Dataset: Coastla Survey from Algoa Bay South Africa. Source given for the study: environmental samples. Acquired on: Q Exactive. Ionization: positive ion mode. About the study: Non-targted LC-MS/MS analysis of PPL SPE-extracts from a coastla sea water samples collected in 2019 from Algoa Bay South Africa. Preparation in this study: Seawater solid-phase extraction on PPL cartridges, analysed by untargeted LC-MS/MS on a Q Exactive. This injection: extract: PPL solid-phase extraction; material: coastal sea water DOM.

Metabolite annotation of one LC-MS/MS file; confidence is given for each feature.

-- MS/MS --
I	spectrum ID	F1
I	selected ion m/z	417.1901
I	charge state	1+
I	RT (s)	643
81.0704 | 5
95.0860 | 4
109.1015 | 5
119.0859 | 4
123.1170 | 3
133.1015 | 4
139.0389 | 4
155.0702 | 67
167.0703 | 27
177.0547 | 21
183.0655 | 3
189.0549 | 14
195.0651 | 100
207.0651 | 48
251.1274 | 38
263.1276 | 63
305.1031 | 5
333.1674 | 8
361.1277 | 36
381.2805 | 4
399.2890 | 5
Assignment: Assigned ions: 361.1277 C19H21O7+, 263.1276 C15H19O4+, 251.1274 C14H19O4+, 207.0651 C11H11O4+, 195.0651 C10H11O4+, 155.0702 C8H11O3+. Composition C23H29O7+; not identified further. Class: Organooxygen compounds. Estimated probability 1.00.

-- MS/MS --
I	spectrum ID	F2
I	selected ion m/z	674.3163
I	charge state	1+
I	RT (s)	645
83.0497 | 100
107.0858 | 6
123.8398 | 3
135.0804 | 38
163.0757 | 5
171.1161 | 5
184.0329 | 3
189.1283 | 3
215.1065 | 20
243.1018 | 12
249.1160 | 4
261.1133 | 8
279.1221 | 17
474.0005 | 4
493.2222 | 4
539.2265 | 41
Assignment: Assigned ions: 261.1133 C15H17O4+, 243.1018 C15H15O3+, 215.1065 C14H15O2+, 83.0497 C5H7O+. Ion C35H48NO12+, likely [M+NH4]+ of C35H44O12; structure open. Class: Prenol lipids. Estimated probability 0.94.

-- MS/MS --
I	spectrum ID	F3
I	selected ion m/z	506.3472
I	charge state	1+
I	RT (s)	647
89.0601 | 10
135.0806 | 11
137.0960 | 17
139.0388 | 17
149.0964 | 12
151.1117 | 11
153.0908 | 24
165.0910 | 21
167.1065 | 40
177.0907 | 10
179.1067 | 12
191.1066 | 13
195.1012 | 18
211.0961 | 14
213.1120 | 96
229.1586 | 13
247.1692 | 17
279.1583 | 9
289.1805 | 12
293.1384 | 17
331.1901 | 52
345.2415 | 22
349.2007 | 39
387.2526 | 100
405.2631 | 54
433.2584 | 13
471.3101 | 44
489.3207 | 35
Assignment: Main product ions: 471.3101 C29H43O5+, 405.2631 C24H37O5+, 387.2526 C24H35O4+, 331.1901 C20H27O4+, 213.1120 C11H17O4+, 167.1065 C10H15O2+. Composition C29H48NO6+; not identified further. Estimated probability 1.00.

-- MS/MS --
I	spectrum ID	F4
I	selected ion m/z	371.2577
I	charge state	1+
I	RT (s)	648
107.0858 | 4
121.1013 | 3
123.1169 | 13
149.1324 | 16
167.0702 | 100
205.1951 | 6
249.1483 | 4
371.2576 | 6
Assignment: Fragment formulas: 205.1951 C15H25+, 167.0702 C9H11O3+, 149.1324 C11H17+, 123.1169 C9H15+. Composition C24H35O3+; not identified further. Class: Prenol lipids. Estimated probability 1.00.

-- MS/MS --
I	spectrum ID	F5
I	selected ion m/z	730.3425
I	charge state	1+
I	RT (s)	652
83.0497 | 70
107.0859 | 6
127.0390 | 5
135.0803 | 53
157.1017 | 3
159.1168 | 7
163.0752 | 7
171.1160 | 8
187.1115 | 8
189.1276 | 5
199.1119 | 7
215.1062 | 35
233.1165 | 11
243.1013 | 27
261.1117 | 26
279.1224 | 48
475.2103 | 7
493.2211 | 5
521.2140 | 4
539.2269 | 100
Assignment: Assigned ions: 539.2269 C30H35O9+, 279.1224 C15H19O5+, 83.0497 C5H7O+. Ion C38H52NO13+, likely [M+NH4]+ of C38H48O13; structure open. Estimated probability 0.95.

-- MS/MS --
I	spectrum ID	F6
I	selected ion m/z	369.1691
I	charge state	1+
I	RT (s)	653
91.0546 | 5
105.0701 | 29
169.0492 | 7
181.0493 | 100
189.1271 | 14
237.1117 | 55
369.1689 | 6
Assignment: Assigned ions: 237.1117 C13H17O4+, 181.0493 C9H9O4+. Composition C22H25O5+; not identified further. Estimated probability 0.98.

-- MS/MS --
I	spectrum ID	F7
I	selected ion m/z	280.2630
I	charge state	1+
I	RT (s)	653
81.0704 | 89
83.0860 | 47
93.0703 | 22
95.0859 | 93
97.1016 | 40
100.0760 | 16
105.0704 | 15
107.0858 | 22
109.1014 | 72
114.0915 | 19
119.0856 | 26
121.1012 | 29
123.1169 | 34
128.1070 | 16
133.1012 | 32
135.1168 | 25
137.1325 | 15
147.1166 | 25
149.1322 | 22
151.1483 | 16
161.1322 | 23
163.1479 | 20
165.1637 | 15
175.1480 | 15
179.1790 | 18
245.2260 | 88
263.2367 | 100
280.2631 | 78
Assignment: Fragment formulas: 263.2367 C18H31O+, 95.0859 C7H11+, 81.0704 C6H9+. Composition C18H34NO+; not identified further. Estimated probability 1.00.

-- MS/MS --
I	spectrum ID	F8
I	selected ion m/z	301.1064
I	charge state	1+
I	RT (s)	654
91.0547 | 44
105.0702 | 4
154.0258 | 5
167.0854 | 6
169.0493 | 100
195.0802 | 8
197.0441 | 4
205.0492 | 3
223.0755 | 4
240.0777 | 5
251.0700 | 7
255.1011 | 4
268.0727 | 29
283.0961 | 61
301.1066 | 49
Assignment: Fragments: 283.0961 C17H15O4+, 195.0802 C14H11O+, 169.0493 C8H9O4+, 91.0547 C7H7+. Composition C17H17O5+; not identified further. Estimated probability 1.00.

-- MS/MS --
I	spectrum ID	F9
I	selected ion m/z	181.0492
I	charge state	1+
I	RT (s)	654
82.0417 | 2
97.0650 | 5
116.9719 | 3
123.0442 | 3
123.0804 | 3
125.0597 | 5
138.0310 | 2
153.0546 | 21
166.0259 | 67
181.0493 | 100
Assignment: Fragment formulas: 153.0546 C8H9O3+, 125.0597 C7H9O2+. Composition C9H9O4+; not identified further. Estimated probability 0.99.

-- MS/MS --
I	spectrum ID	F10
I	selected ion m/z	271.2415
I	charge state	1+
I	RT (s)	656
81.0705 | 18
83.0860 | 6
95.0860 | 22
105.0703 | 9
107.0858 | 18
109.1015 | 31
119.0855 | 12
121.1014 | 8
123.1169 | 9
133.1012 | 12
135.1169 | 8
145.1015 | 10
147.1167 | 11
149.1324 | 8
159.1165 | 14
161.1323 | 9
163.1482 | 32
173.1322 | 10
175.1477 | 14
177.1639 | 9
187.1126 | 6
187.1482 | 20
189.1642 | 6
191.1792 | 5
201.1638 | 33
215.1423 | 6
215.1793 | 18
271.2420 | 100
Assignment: Fragment formulas: 201.1638 C15H21+, 163.1482 C12H19+. Composition C20H31+; not identified further. Estimated probability 1.00.

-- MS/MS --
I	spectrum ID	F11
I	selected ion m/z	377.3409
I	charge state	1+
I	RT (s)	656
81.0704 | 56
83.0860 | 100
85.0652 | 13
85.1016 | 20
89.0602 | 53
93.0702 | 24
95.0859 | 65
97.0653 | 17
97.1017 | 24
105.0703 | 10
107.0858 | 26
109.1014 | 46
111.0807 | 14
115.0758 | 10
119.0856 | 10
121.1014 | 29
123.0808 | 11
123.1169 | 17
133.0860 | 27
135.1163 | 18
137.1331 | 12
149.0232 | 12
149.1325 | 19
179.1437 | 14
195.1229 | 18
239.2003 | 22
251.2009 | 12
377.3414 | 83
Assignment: Fragment formulas: 121.1014 C9H13+, 109.1014 C8H13+, 107.0858 C8H11+, 95.0859 C7H11+, 83.0860 C6H11+, 81.0704 C6H9+. Composition C25H45O2+; not identified further. Estimated probability 0.99.

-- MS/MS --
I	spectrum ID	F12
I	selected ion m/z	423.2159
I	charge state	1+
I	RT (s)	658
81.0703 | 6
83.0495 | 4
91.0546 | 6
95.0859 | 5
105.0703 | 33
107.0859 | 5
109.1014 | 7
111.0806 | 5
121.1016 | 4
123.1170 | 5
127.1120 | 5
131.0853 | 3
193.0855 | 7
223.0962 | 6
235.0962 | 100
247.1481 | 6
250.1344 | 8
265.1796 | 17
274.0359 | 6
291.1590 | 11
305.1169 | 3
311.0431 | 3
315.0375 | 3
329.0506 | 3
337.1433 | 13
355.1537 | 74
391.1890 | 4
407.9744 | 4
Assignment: Ion formula probably C26H31O5+. Estimated probability 0.79.

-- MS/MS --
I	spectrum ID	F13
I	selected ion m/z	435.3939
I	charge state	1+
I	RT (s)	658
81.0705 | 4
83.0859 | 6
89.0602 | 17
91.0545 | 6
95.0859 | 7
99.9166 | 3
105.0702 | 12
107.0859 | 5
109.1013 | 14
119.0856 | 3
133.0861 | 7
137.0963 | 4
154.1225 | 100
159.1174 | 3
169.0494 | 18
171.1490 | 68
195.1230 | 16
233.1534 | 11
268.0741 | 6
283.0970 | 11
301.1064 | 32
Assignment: Peaks explained: 171.1490 C9H19N2O+, 154.1225 C9H16NO+, 109.1013 C8H13+. Composition C27H51N2O2+; not identified further. Estimated probability 1.00.

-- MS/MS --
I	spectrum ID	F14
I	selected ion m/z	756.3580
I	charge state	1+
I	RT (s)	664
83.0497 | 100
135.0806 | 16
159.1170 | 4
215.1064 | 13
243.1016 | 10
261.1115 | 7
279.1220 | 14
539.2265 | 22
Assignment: Main product ions: 243.1016 C15H15O3+, 215.1064 C14H15O2+, 83.0497 C5H7O+. Ion C40H54NO13+, likely [M+NH4]+ of C40H50O13; structure open. Class: Prenol lipids. Estimated probability 0.97.
Possible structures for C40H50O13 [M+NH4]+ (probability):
CC=C(C)C(=O)OC(C1=C(C)C(=O)OC1OC1OC(=O)C(C)=C1C(OC(=O)C(C)=CC)C1(C)C(C)CCC2OC21C=O)C1(C)C(C)CCC2OC21C=O (0.12)
not listed (0.88)

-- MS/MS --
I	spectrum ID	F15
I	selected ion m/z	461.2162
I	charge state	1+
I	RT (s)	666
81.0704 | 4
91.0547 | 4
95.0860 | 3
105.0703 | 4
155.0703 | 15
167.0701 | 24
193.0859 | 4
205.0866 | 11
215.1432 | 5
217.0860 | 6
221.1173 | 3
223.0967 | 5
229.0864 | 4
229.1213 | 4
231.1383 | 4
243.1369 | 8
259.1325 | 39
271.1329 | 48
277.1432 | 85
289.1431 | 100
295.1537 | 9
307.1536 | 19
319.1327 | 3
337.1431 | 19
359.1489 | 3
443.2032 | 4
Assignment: Assigned ions: 289.1431 C17H21O4+, 277.1432 C16H21O4+, 271.1329 C17H19O3+. Ion C25H33O8+, likely [M+H]+ of C25H32O8; structure open. Estimated probability 0.77.

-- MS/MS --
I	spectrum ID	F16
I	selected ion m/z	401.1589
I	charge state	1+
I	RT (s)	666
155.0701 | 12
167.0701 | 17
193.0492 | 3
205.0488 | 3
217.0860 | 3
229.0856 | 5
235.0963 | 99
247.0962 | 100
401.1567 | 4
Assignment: Fragment formulas: 247.0962 C14H15O4+, 235.0963 C13H15O4+, 167.0701 C9H11O3+, 155.0701 C8H11O3+. Ion C22H25O7+, likely [M+H]+ of C22H24O7; structure open. Estimated probability 0.97.

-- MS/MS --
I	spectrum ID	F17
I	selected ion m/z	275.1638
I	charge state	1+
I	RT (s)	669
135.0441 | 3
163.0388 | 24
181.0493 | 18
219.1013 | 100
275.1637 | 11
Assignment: Peaks explained: 219.1013 C13H15O3+, 163.0388 C9H7O3+. Ion formula probably C17H23O3+. Estimated probability 0.80.

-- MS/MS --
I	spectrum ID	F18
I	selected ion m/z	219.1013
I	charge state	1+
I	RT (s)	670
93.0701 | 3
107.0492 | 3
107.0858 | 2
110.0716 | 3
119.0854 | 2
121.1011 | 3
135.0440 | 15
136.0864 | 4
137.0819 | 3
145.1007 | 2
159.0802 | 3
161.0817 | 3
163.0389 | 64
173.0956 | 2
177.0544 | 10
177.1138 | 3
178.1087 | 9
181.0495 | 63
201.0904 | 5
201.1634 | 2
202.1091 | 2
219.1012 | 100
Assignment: Main product ions: 163.0389 C9H7O3+, 135.0440 C8H7O2+. Composition C13H15O3+; not identified further. Estimated probability 1.00.

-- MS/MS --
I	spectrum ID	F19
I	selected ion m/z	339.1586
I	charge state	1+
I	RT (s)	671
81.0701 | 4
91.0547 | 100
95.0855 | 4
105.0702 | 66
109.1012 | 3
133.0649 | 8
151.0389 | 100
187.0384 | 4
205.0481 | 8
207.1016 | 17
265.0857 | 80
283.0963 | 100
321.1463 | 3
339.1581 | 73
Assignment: Peaks explained: 283.0963 C17H15O4+, 265.0857 C17H13O3+, 151.0389 C8H7O3+, 91.0547 C7H7+. Composition C21H23O4+; not identified further. Estimated probability 0.99.

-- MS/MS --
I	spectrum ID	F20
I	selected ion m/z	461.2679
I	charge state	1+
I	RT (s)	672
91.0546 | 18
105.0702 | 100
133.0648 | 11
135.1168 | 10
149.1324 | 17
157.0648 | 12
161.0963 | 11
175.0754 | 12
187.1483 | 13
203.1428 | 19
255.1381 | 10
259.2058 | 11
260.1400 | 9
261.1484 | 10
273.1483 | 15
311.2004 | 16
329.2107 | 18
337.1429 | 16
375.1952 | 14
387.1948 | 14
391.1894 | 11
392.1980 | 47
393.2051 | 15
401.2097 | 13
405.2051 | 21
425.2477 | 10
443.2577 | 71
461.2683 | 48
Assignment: Peaks explained: 443.2577 C30H35O3+, 329.2107 C21H29O3+, 203.1428 C14H19O+, 149.1324 C11H17+, 105.0702 C8H9+, 91.0546 C7H7+. Composition C30H37O4+; not identified further. Estimated probability 0.98.

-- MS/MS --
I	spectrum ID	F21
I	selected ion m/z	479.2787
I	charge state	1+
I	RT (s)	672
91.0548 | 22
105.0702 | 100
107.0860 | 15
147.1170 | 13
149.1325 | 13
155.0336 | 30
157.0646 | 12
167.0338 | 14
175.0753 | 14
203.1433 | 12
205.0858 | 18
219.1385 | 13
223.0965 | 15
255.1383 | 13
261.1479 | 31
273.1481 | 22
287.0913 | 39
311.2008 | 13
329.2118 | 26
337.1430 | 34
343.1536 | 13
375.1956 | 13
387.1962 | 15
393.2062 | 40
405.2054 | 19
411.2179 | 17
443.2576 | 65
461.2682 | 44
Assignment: Peaks explained: 461.2682 C30H37O4+, 443.2576 C30H35O3+, 393.2062 C25H29O4+, 337.1430 C21H21O4+, 287.0913 C16H15O5+, 105.0702 C8H9+. Composition C30H39O5+; not identified further. Estimated probability 0.99.

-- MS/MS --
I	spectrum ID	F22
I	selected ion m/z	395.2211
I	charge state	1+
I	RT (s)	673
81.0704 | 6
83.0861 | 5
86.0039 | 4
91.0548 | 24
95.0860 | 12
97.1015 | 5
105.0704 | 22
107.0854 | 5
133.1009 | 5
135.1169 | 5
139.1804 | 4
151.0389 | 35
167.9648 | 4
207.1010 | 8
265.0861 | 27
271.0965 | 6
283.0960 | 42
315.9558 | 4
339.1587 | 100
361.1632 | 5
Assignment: Peaks explained: 339.1587 C21H23O4+, 283.0960 C17H15O4+, 265.0861 C17H13O3+, 151.0389 C8H7O3+. Ion C25H31O4+, likely [M+H]+ of C25H30O4; structure open. Class: Linear 1,3-diarylpropanoids. Estimated probability 0.95.
Possible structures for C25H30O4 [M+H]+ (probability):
2',4',6'-Trihydroxy-3',5'-diprenyldihydrochalcone, CC(C)=CCc1c(O)c(CC=C(C)C)c(O)c(C(=O)CCc2ccccc2)c1O (0.43)
not listed (0.57)
